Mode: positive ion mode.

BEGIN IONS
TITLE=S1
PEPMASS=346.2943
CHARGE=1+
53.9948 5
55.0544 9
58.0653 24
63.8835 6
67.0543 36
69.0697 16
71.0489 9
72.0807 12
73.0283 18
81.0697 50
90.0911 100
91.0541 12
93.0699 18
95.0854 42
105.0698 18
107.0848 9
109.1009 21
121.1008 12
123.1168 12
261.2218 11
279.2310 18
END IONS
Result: Fragment formulas: 95.0854 C7H11+, 90.0911 C4H12NO+, 81.0697 C6H9+. Tentative composition C19H40NO4+. tR 473 s.

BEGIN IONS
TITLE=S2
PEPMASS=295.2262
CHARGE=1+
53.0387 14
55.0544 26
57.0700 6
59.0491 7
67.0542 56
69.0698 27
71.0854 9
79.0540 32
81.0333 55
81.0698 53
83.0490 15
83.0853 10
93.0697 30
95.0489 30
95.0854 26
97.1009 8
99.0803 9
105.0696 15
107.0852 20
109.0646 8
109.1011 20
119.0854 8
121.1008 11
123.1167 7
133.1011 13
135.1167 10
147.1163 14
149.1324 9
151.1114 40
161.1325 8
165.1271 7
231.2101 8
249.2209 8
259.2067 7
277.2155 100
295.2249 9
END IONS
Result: Ion formula C18H31O3+; adduct and structure open. tR 473 s.

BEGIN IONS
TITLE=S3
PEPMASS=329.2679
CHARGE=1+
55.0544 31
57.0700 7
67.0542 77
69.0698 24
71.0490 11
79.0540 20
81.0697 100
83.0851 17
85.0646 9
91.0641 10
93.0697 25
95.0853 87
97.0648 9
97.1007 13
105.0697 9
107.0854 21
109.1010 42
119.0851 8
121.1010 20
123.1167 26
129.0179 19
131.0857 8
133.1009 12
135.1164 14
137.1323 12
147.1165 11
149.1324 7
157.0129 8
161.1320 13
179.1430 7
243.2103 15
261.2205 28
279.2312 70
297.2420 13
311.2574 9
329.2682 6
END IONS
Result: Likely formula C19H36O4 ([M+H]+, ion C19H37O4+). tR 472 s.

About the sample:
Organism or sample type: Mus musculus
Mass spectrometer: Q Exactive
Material: feces
Genotype: wild type
Extract: 70% methanol
Project: BAAT knockout mouse metabolome
